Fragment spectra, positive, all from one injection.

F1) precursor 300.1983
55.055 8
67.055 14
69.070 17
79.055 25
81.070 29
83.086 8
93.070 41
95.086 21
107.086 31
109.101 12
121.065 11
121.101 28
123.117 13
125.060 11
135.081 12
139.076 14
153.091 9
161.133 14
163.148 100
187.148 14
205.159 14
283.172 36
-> The ion is C16H30NO2S+. (p = 0.93). RT 4.3 min.
Annotated peaks: m/z 55.055 C4H7+; m/z 67.055 C5H7+; m/z 69.070 C5H9+; m/z 79.055 C6H7+; m/z 81.070 C6H9+; m/z 83.086 C6H11+; m/z 93.070 C7H9+; m/z 95.086 C7H11+; m/z 107.086 C8H11+; m/z 109.101 C8H13+; m/z 121.065 C8H9O+; m/z 121.101 C9H13+; m/z 123.117 C9H15+; m/z 125.060 C7H9O2+; m/z 135.081 C9H11O+; m/z 139.076 C8H11O2+; m/z 153.091 C9H13O2+; m/z 161.133 C12H17+; m/z 163.148 C12H19+; m/z 187.148 C14H19+; m/z 205.159 C14H21O+ loss of C2H9NOS; m/z 283.172 C16H27O2S+ loss of NH3

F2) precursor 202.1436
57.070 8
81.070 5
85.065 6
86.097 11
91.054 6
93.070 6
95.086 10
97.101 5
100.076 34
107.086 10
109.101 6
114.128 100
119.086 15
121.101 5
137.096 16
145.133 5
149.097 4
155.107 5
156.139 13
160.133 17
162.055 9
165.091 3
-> Ion C10H20NO3+, likely [M+H]+ of C10H19NO3; structure open. Likely class: Carboxylic acids and derivatives. (p = 0.99). RT 4.7 min.
Annotated peaks: m/z 57.070 C4H9+; m/z 81.070 C6H9+; m/z 85.065 C5H9O+; m/z 86.097 C5H12N+; m/z 91.054 C7H7+; m/z 93.070 C7H9+; m/z 95.086 C7H11+; m/z 97.101 C7H13+; m/z 100.076 C5H10NO+; m/z 107.086 C8H11+ loss of C2H9NO3; m/z 109.101 C8H13+ loss of C2H7NO3; m/z 114.128 C7H16N+ loss of C3H4O3; m/z 119.086 C9H11+ loss of CH9NO3; m/z 121.101 C9H13+ loss of CH7NO3; m/z 137.096 C9H13O+ loss of CH7NO2; m/z 149.097 C10H13O+ loss of 2 H2O + NH3; m/z 155.107 C9H15O2+ loss of CH5NO; m/z 156.139 C9H18NO+ loss of CH2O2; m/z 160.133 C8H18NO2+ loss of C2H2O
Possible structures for C10H19NO3 [M+H]+ (probability): N-Acetylaminooctanoic acid, CCCCCCC(NC(C)=O)C(=O)O: 0.44; something else: 0.56

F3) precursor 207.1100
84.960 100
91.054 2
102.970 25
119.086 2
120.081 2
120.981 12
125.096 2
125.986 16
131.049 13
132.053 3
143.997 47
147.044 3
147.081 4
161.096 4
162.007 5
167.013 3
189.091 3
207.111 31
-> Not annotated. RT 4.7 min.

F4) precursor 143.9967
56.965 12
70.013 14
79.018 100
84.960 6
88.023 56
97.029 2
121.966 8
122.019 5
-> Unknown. RT 4.5 min.

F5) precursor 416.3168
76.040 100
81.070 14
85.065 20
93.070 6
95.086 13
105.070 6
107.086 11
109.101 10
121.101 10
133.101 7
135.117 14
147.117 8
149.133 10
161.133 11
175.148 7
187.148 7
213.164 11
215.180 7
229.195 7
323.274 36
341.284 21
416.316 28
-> The ion is C26H42NO3+. (p = 1.00). RT 4.3 min.
Annotated peaks: m/z 76.040 C2H6NO2+; m/z 81.070 C6H9+; m/z 85.065 C5H9O+; m/z 93.070 C7H9+; m/z 95.086 C7H11+; m/z 105.070 C8H9+; m/z 107.086 C8H11+; m/z 109.101 C8H13+; m/z 121.101 C9H13+; m/z 133.101 C10H13+; m/z 135.117 C10H15+; m/z 147.117 C11H15+; m/z 149.133 C11H17+; m/z 161.133 C12H17+; m/z 175.148 C13H19+; m/z 187.148 C14H19+; m/z 213.164 C16H21+; m/z 215.180 C16H23+; m/z 229.195 C17H25+; m/z 323.274 C24H35+ loss of C2H7NO3; m/z 341.284 C24H37O+ loss of C2H5NO2; m/z 416.316 C26H42NO3+ (precursor)

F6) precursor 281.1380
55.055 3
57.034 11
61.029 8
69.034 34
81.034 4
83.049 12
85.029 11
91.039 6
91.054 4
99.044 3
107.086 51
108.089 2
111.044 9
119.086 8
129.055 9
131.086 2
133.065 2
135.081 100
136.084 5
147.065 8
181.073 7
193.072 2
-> The ion is C15H21O5+. (p = 1.00). RT 4.9 min.
Annotated peaks: m/z 57.034 C3H5O+; m/z 61.029 C2H5O2+; m/z 69.034 C4H5O+; m/z 81.034 C5H5O+; m/z 83.049 C5H7O+; m/z 85.029 C4H5O2+; m/z 91.039 C3H7O3+; m/z 107.086 C8H11+; m/z 111.044 C6H7O2+; m/z 119.086 C9H11+; m/z 129.055 C6H9O3+; m/z 135.081 C9H11O+; m/z 147.065 C6H11O4+
Possible structures for C15H22O6 [M+H-H2O]+ (probability): Cc1ccc(C2OC(CO)C(O)C(C(O)CO)O2)cc1C: 0.27; Cc1ccc(C2OCC(O)C(C(O)C(O)CO)O2)cc1C: 0.09; Cc1ccc(C2OCC(O)C(C(O)C(O)CO)O2)c(C)c1: 0.07; something else: 0.57

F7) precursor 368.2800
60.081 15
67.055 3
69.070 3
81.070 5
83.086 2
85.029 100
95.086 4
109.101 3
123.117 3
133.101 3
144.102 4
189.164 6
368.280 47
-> acylcarnitine; CAR 14:2; C21H37NO4; [M+H]+. RT 4.7 min.
Annotated peaks: m/z 60.081 C3H10N+; m/z 81.070 C6H9+; m/z 85.029 C4H5O2+; m/z 189.164 C14H21+; m/z 368.280 C21H38NO4+ (precursor)

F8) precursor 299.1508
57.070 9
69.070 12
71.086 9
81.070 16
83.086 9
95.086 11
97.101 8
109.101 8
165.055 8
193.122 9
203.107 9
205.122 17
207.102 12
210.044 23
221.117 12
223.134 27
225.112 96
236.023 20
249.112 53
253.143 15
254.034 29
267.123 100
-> Ion C15H23O6+, likely [M+H]+ of C15H22O6; structure open. (p = 0.99). RT 4.5 min.
Annotated peaks: m/z 57.070 C4H9+; m/z 69.070 C5H9+; m/z 71.086 C5H11+; m/z 81.070 C6H9+; m/z 83.086 C6H11+; m/z 95.086 C7H11+; m/z 97.101 C7H13+; m/z 109.101 C8H13+; m/z 165.055 C9H9O3+; m/z 193.122 C12H17O2+; m/z 203.107 C13H15O2+ loss of C2H8O4; m/z 205.122 C13H17O2+ loss of C2H6O4; m/z 207.102 C12H15O3+ loss of C3H8O3; m/z 221.117 C13H17O3+ loss of C2H6O3; m/z 223.134 C13H19O3+ loss of C2H4O3; m/z 225.112 C12H17O4+ loss of C3H6O2; m/z 249.112 C14H17O4+ loss of CH6O2; m/z 253.143 C14H21O4+ loss of CH2O2; m/z 267.123 C14H19O5+ loss of CH4O

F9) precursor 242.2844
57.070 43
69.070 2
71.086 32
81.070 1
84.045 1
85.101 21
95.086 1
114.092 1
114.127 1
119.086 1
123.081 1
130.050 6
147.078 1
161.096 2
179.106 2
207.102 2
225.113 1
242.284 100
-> The ion is C16H36N+. Likely class: Organonitrogen compounds. (p = 1.00). RT 4.9 min.
Annotated peaks: m/z 57.070 C4H9+; m/z 71.086 C5H11+; m/z 85.101 C6H13+; m/z 242.284 C16H36N+ (precursor)

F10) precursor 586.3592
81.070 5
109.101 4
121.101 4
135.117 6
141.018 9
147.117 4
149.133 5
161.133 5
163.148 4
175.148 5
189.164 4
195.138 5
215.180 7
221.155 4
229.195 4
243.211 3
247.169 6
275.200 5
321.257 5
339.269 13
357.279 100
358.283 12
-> Ion C30H52NO10+, likely [M+NH4]+ of C30H48O10; structure open. Likely class: Steroids and steroid derivatives. (p = 0.99). RT 4.3 min.
Annotated peaks: m/z 81.070 C6H9+; m/z 135.117 C10H15+; m/z 141.018 C6H5O4+; m/z 149.133 C11H17+; m/z 161.133 C12H17+; m/z 163.148 C12H19+; m/z 175.148 C13H19+; m/z 195.138 C12H19O2+; m/z 215.180 C16H23+; m/z 247.169 C16H23O2+; m/z 275.200 C18H27O2+; m/z 321.257 C24H33+; m/z 357.279 C24H37O2+
Possible structures for C30H48O10 [M+NH4]+ (probability): CC(CCC(=O)O)C1CCC2C3C(O)CC4CC(OC5OC(C(=O)O)C(O)C(O)C5O)CCC4(C)C3CCC12C: 0.14; chenodeoxycholoyl-24-O-(beta-glucuronate), CC(CCC(=O)OC1OC(C(=O)O)C(O)C(O)C1O)C1CCC2C3C(O)CC4CC(O)CCC4(C)C3CCC12C: 0.11; hyodeoxycholate 6-O-(beta-glucuronate), CC(CCC(=O)O)C1CCC2C3CC(OC4OC(C(=O)O)C(O)C(O)C4O)C4CC(O)CCC4(C)C3CCC12C: 0.06; deoxycholic acid 3-glucuronide, CC(CCC(=O)O)C1CCC2C3CCC4CC(OC5OC(C(=O)O)C(O)C(O)C5O)CCC4(C)C3CC(O)C12C: 0.05; something else: 0.64

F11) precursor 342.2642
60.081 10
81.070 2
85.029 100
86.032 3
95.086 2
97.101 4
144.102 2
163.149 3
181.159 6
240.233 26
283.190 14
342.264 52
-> Level 3: CAR 12:1 | C19H35NO4 | [M+H]+. RT 4.3 min.
Annotated peaks: m/z 60.081 C3H10N+; m/z 85.029 C4H5O2+; m/z 181.159 C12H21O+; m/z 240.233 C15H30NO+; m/z 283.190 C16H27O4+ loss of C3H9N; m/z 342.264 C19H36NO4+ (precursor)

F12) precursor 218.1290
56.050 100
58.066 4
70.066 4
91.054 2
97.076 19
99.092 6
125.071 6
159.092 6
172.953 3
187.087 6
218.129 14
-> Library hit: Noramidopyrine; C12H15N3O; [M+H]+; CNc1c(C)n(C)n(-c2ccccc2)c1=O. RT 4.7 min.
Annotated peaks: m/z 56.050 C3H6N+; m/z 58.066 C3H8N+; m/z 70.066 C4H8N+; m/z 97.076 C5H9N2+; m/z 159.092 C10H11N2+ loss of C2H5NO; m/z 218.129 C12H16N3O+ (precursor)

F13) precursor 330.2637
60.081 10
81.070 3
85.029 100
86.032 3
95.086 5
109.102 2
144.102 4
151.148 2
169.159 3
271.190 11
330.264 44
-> Fragments are those of a acylcarnitine. Mass fits CAR 11:0, C18H35NO4, as [M+H]+. RT 4.2 min.
Annotated peaks: m/z 60.081 C3H10N+; m/z 85.029 C4H5O2+; m/z 95.086 C7H11+; m/z 271.190 C15H27O4+ loss of C3H9N; m/z 330.264 C18H36NO4+ (precursor)

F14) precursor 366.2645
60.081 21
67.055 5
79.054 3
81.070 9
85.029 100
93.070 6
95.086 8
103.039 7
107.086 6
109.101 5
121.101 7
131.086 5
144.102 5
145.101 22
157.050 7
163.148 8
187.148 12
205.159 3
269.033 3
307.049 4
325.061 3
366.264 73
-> Level 3: CAR 14:3 | C21H35NO4 | [M+H]+. RT 4.4 min.
Annotated peaks: m/z 60.081 C3H10N+; m/z 67.055 C5H7+; m/z 81.070 C6H9+; m/z 85.029 C4H5O2+; m/z 93.070 C7H9+; m/z 95.086 C7H11+; m/z 103.039 C4H7O3+; m/z 107.086 C8H11+; m/z 109.101 C8H13+; m/z 121.101 C9H13+; m/z 131.086 C10H11+; m/z 144.102 C7H14NO2+; m/z 145.101 C11H13+; m/z 157.050 C7H9O4+; m/z 163.148 C12H19+; m/z 187.148 C14H19+; m/z 366.264 C21H36NO4+ (precursor)

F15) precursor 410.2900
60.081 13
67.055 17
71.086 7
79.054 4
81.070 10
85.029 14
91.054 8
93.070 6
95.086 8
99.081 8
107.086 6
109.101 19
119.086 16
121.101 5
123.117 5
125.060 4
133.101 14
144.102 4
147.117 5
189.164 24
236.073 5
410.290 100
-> acylcarnitine; CAR 16:3;O; C23H39NO5; [M+H]+. RT 4.6 min.
Annotated peaks: m/z 60.081 C3H10N+; m/z 67.055 C5H7+; m/z 71.086 C5H11+; m/z 79.054 C6H7+; m/z 81.070 C6H9+; m/z 85.029 C4H5O2+; m/z 91.054 C7H7+; m/z 93.070 C7H9+; m/z 95.086 C7H11+; m/z 99.081 C6H11O+; m/z 107.086 C8H11+; m/z 109.101 C8H13+; m/z 119.086 C9H11+; m/z 121.101 C9H13+; m/z 123.117 C9H15+; m/z 125.060 C7H9O2+; m/z 133.101 C10H13+; m/z 144.102 C7H14NO2+; m/z 147.117 C11H15+; m/z 189.164 C14H21+; m/z 410.290 C23H40NO5+ (precursor)

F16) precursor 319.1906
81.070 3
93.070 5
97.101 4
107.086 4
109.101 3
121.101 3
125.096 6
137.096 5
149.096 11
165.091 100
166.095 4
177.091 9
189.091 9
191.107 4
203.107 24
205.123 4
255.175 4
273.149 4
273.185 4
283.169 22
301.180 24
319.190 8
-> The ion is C19H27O4+. (p = 1.00). RT 4.3 min.
Annotated peaks: m/z 93.070 C7H9+; m/z 97.101 C7H13+; m/z 125.096 C8H13O+; m/z 137.096 C9H13O+; m/z 149.096 C10H13O+; m/z 165.091 C10H13O2+; m/z 177.091 C11H13O2+; m/z 189.091 C12H13O2+; m/z 191.107 C12H15O2+; m/z 203.107 C13H15O2+; m/z 205.123 C13H17O2+; m/z 273.149 C17H21O3+ loss of C2H6O; m/z 283.169 C19H23O2+ loss of 2 H2O; m/z 301.180 C19H25O3+ loss of H2O; m/z 319.190 C19H27O4+ (precursor)

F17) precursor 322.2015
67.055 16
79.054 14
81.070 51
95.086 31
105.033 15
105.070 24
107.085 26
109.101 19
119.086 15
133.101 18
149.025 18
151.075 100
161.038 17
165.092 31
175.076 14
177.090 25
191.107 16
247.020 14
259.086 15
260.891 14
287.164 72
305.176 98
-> Ion C18H28NO4+, likely [M+NH4]+ of C18H24O4; structure open. (p = 0.95). RT 4.5 min.
Annotated peaks: m/z 67.055 C5H7+; m/z 79.054 C6H7+; m/z 81.070 C6H9+; m/z 95.086 C7H11+; m/z 105.033 C7H5O+; m/z 105.070 C8H9+; m/z 107.085 C8H11+; m/z 109.101 C8H13+; m/z 119.086 C9H11+; m/z 133.101 C10H13+; m/z 149.025 C8H5O3+; m/z 151.075 C9H11O2+; m/z 165.092 C10H13O2+; m/z 175.076 C11H11O2+; m/z 191.107 C12H15O2+; m/z 287.164 C18H23O3+ loss of H2O + NH3; m/z 305.176 C18H25O4+ loss of NH3
Possible structures for C18H24O4 [M+NH4]+ (probability): COc1cc2c(c(OC)c1)C(=O)OC(C)CCCC=CCC2: 0.09; CC(=CCCC1(C)CCc2cc(O)c(C)c(C)c2O1)C(=O)O (in silico): 0.05; something else: 0.86

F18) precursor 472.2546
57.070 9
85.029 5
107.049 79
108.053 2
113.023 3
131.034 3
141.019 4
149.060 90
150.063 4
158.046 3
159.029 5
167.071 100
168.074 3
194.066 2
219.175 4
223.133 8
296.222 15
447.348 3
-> Ion C23H38NO9+, likely [M+NH4]+ of C23H34O9; structure open. (p = 0.91). RT 4.3 min.
Annotated peaks: m/z 57.070 C4H9+; m/z 85.029 C4H5O2+; m/z 107.049 C7H7O+; m/z 141.019 C6H5O4+; m/z 149.060 C9H9O2+; m/z 159.029 C6H7O5+; m/z 167.071 C9H11O3+; m/z 219.175 C15H23O+; m/z 223.133 C13H19O3+; m/z 296.222 C17H30NO3+
Possible structures for C23H34O9 [M+NH4]+ (probability): CC(C)(C)c1cc(CCC(=O)OC2OC(C(=O)O)C(O)C(O)C2O)cc(C(C)(C)C)c1O (in silico): 0.19; something else: 0.81

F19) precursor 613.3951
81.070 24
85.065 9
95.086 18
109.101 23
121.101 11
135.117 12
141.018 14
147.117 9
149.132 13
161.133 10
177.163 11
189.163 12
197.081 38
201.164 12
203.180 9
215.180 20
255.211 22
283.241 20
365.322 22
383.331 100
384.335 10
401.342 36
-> Ion C33H57O10+, likely [M+H]+ of C33H56O10; structure open. Likely class: Steroids and steroid derivatives. (p = 0.92). RT 4.2 min.
Annotated peaks: m/z 81.070 C6H9+; m/z 85.065 C5H9O+; m/z 95.086 C7H11+; m/z 109.101 C8H13+; m/z 121.101 C9H13+; m/z 135.117 C10H15+; m/z 141.018 C6H5O4+; m/z 147.117 C11H15+; m/z 149.132 C11H17+; m/z 161.133 C12H17+; m/z 177.163 C13H21+; m/z 189.163 C14H21+; m/z 197.081 C10H13O4+; m/z 201.164 C15H21+; m/z 203.180 C15H23+; m/z 215.180 C16H23+; m/z 255.211 C19H27+; m/z 283.241 C21H31+; m/z 383.331 C27H43O+; m/z 401.342 C27H45O2+

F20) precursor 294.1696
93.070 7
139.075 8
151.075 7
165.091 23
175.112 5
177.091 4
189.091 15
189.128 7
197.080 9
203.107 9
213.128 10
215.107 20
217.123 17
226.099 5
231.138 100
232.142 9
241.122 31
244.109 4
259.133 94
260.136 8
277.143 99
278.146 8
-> Ion C16H24NO4+, likely [M+NH4]+ of C16H20O4; structure open. (p = 0.98). RT 4.4 min.
Annotated peaks: m/z 93.070 C7H9+; m/z 139.075 C8H11O2+; m/z 151.075 C9H11O2+; m/z 165.091 C10H13O2+; m/z 175.112 C12H15O+; m/z 177.091 C11H13O2+; m/z 189.091 C12H13O2+; m/z 189.128 C13H17O+; m/z 197.080 C10H13O4+ loss of C6H11N; m/z 203.107 C13H15O2+ loss of C3H9NO2; m/z 213.128 C15H17O+ loss of CH7NO3; m/z 215.107 C14H15O2+ loss of C2H9NO2; m/z 217.123 C14H17O2+ loss of C2H7NO2; m/z 231.138 C15H19O2+ loss of CH5NO2; m/z 241.122 C16H17O2+ loss of 2 H2O + NH3; m/z 259.133 C16H19O3+ loss of H2O + NH3; m/z 277.143 C16H21O4+ loss of NH3
Possible structures for C16H20O4 [M+NH4]+ (probability): CC1=C(C)C(=O)C(CCC2(C)CCC(=O)O2)=C(C)C1=O: 0.24; CC(=CCC1=C(C)C(=O)C(C)=C(C)C1=O)CCC(=O)O: 0.16; something else: 0.60

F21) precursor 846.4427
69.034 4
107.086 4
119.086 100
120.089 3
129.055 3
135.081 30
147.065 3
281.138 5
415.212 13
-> Unknown. RT 4.8 min.

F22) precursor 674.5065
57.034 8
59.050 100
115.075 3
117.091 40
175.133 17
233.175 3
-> PPG (11), CC(O)COC(C)COC(C)COC(C)COC(C)COC(C)COC(C)COC(C)COC(C)COC(C)COC(C)CO; C33H68O12, [M+NH4]+. No standard was run. Likely class: Organooxygen compounds. (p = 0.94). RT 4.7 min.
Annotated peaks: m/z 57.034 C3H5O+; m/z 59.050 C3H7O+; m/z 117.091 C6H13O2+; m/z 175.133 C9H19O3+
Possible structures for C33H68O12 [M+NH4]+ (probability): PPG (11), CC(O)COC(C)COC(C)COC(C)COC(C)COC(C)COC(C)COC(C)COC(C)COC(C)COC(C)CO: 0.94; something else: 0.06

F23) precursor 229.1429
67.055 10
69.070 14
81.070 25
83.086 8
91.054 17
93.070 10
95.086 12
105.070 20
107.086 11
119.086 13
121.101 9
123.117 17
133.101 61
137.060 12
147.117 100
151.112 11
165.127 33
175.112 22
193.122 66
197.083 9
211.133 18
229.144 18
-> C12H20O4, [M+H]+: FA 12:2;O2 or an isomer (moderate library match). The places of the oxygens and of any double bond are not determined. RT 4.3 min.
Annotated peaks: m/z 67.055 C5H7+; m/z 69.070 C5H9+; m/z 81.070 C6H9+; m/z 83.086 C6H11+; m/z 91.054 C7H7+; m/z 93.070 C7H9+; m/z 95.086 C7H11+; m/z 105.070 C8H9+; m/z 107.086 C8H11+; m/z 119.086 C9H11+; m/z 121.101 C9H13+; m/z 123.117 C9H15+; m/z 133.101 C10H13+ loss of C2H8O4; m/z 147.117 C11H15+ loss of CH6O4; m/z 165.127 C11H17O+ loss of CH2O2 + H2O; m/z 175.112 C12H15O+ loss of 3 H2O; m/z 193.122 C12H17O2+ loss of 2 H2O; m/z 229.144 C12H21O4+ (precursor)

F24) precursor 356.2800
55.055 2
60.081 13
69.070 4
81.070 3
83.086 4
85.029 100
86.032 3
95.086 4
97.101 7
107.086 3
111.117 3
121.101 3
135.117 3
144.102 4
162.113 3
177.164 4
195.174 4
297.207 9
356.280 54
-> CAR 13:1, C20H37NO4, [M+H]+; acylcarnitine by its class-specific fragments. RT 4.7 min.
Annotated peaks: m/z 60.081 C3H10N+; m/z 69.070 C5H9+; m/z 83.086 C6H11+; m/z 85.029 C4H5O2+; m/z 97.101 C7H13+; m/z 144.102 C7H14NO2+; m/z 297.207 C17H29O4+ loss of C3H9N; m/z 356.280 C20H38NO4+ (precursor)

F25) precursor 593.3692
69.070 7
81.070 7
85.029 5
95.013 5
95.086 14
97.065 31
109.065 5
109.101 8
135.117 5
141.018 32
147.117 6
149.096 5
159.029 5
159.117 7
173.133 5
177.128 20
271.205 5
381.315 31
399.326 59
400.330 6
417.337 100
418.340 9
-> Ion C33H53O9+, likely [M+H]+ of C33H52O9; structure open. Likely class: Steroids and steroid derivatives. (p = 0.97). RT 4.7 min.
Annotated peaks: m/z 69.070 C5H9+; m/z 81.070 C6H9+; m/z 85.029 C4H5O2+; m/z 95.013 C5H3O2+; m/z 95.086 C7H11+; m/z 97.065 C6H9O+; m/z 109.065 C7H9O+; m/z 109.101 C8H13+; m/z 135.117 C10H15+; m/z 141.018 C6H5O4+; m/z 147.117 C11H15+; m/z 149.096 C10H13O+; m/z 159.029 C6H7O5+; m/z 159.117 C12H15+; m/z 173.133 C13H17+; m/z 177.128 C12H17O+; m/z 271.205 C19H27O+; m/z 381.315 C27H41O+; m/z 399.326 C27H43O2+; m/z 417.337 C27H45O3+

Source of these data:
Sample origin: Homo sapiens
MS platform: Q Exactive
Sample: clinical group: healthy; method: C18 positive ESI, Q Exactive; extract: methanol; material: urine
Data set: Amerindians UrbanizationGradient
